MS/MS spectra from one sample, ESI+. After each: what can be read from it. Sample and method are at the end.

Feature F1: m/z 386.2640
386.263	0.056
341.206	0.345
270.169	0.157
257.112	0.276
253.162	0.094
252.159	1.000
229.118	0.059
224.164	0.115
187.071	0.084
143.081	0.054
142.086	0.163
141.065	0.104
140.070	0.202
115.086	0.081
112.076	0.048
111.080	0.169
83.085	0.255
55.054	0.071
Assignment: The ion is C19H36N3O5+. (p = 0.94). Eluted at 257 s.
Peak assignments: 55.054 C4H7+; 83.085 C6H11+; 111.080 C7H11O+; 112.076 C6H10NO+; 115.086 C5H11N2O+; 140.070 C7H10NO2+; 141.065 C6H9N2O2+; 142.086 C7H12NO2+; 143.081 C6H11N2O2+; 187.071 C7H11N2O4+ (loss of C12H25NO); 224.164 C13H22NO2+ (loss of C6H14N2O3); 229.118 C10H17N2O4+ (loss of C9H19NO); 252.159 C14H22NO3+ (loss of C5H14N2O2); 257.112 C11H17N2O5+ (loss of C8H19N); 270.169 C14H24NO4+ (loss of C5H12N2O); 341.206 C17H29N2O5+ (loss of C2H7N); 386.263 C19H36N3O5+ precursor

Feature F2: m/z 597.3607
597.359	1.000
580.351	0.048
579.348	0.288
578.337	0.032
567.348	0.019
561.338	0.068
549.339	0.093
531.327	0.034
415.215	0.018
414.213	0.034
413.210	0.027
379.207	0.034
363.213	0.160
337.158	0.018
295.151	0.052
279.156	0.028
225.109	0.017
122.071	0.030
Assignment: Likely formula C30H54O10 ([M+Na]+, ion C30H54NaO10+). (p = 0.93). Eluted at 260 s.
Peak assignments: 225.109 C10H18NaO4+; 279.156 C14H24NaO4+; 295.151 C14H24NaO5+; 363.213 C19H32NaO5+; 379.207 C19H32NaO6+; 549.339 C29H50NaO8+ (loss of CH4O2); 567.348 C29H52NaO9+ (loss of CH2O); 579.348 C30H52NaO9+ (loss of H2O); 597.359 C30H54NaO10+ precursor

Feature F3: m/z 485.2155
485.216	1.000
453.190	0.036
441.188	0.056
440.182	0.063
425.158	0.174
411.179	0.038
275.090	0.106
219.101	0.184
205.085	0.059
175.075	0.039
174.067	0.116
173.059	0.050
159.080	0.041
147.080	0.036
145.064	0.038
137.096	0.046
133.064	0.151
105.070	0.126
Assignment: The ion is C27H33O8+. (p = 0.92). Eluted at 265 s.
Peak assignments: 105.070 C8H9+; 133.064 C9H9O+; 137.096 C9H13O+; 145.064 C10H9O+; 147.080 C10H11O+; 159.080 C11H11O+; 173.059 C11H9O2+; 174.067 C11H10O2+•; 175.075 C11H11O2+; 205.085 C12H13O3+; 219.101 C13H15O3+; 275.090 C15H15O5+; 411.179 C24H27O6+ (loss of C3H6O2); 425.158 C24H25O7+ (loss of C3H8O); 440.182 C25H28O7+•; 453.190 C26H29O7+ (loss of CH4O); 485.216 C27H33O8+ precursor

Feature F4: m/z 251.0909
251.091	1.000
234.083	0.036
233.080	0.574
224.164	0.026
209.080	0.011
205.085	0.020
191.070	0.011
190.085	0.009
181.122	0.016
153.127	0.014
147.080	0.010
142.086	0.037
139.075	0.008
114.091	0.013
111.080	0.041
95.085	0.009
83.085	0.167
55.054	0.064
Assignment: [M+H]+ of C13H14O5: Citrinin, CC1=C2C(=COC(C)C2C)C(=O)C(C(=O)O)=C1O. Class: Benzopyrans. (p = 0.96). Eluted at 259 s.
Peak assignments: 55.054 C4H7+ (loss of C9H8O5); 83.085 C6H11+ (loss of C7H4O5); 111.080 C7H11O+ (loss of C6H4O4); 233.080 C13H13O4+ (loss of H2O); 251.091 C13H15O5+ precursor
Possible structures for C13H14O5 [M+H]+ (probability): Citrinin, CC1=C2C(=COC(C)C2C)C(=O)C(C(=O)O)=C1O, p=0.96; not listed, p=0.04

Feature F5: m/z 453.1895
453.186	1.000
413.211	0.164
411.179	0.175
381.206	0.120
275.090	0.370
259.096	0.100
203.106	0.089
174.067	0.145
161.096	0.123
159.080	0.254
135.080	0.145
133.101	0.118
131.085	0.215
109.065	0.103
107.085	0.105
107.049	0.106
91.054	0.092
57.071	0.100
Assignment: No annotation. Eluted at 265 s.

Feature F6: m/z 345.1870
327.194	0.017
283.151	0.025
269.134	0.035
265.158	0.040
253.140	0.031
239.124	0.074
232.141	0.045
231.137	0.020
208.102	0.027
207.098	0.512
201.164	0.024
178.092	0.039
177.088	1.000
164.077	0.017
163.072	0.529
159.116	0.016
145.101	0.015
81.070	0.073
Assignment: The ion is C13H25N6O5+. Another ion of the same compound would help confirm this. (p = 0.90). Eluted at 260 s.
Peak assignments: 81.070 C6H9+; 163.072 C6H7N6+ (loss of C7H18O5); 177.088 C7H9N6+ (loss of C6H16O5); 239.124 C9H15N6O2+ (loss of C4H10O3)

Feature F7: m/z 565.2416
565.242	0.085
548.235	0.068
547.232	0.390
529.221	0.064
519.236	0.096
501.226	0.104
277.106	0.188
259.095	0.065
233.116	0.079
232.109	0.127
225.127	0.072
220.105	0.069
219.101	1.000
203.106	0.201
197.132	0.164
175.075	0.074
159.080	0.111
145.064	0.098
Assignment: Best ion formula, uncertain: C32H37O9+. (p = 0.79). Eluted at 265 s.
Peak assignments: 145.064 C10H9O+; 159.080 C11H11O+; 175.075 C11H11O2+; 197.132 C15H17+; 203.106 C13H15O2+; 219.101 C13H15O3+; 225.127 C16H17O+; 232.109 C14H16O3+•; 233.116 C14H17O3+; 259.095 C15H15O4+; 277.106 C15H17O5+; 501.226 C31H33O6+ (loss of CH2O2 + H2O); 519.236 C31H35O7+ (loss of CH2O2); 529.221 C32H33O7+ (loss of 2 H2O); 547.232 C32H35O8+ (loss of H2O); 565.242 C32H37O9+ precursor

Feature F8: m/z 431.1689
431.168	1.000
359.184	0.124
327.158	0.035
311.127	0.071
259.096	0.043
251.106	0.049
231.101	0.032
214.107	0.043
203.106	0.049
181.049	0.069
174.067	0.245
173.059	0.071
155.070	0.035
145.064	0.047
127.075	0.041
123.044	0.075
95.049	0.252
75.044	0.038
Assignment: Best ion formula, uncertain: C23H27O8+. (p = 0.79). Eluted at 258 s.
Peak assignments: 75.044 C3H7O2+; 95.049 C6H7O+; 123.044 C7H7O2+; 127.075 C7H11O2+; 145.064 C10H9O+; 155.070 C8H11O3+; 173.059 C11H9O2+; 174.067 C11H10O2+•; 181.049 C9H9O4+; 203.106 C13H15O2+; 231.101 C14H15O3+; 251.106 C17H15O2+ (loss of C6H12O6); 259.096 C15H15O4+ (loss of C8H12O4); 311.127 C19H19O4+ (loss of C4H8O4); 327.158 C20H23O4+ (loss of C3H4O4); 359.184 C21H27O5+ (loss of C2O3); 431.168 C23H27O8+ precursor

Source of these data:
Species: Alternaria
Acquired on: Q Exactive
This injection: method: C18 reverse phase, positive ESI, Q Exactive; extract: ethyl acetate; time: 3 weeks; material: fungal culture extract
Study: Chemical and Genetic Fungal Diversity
Repository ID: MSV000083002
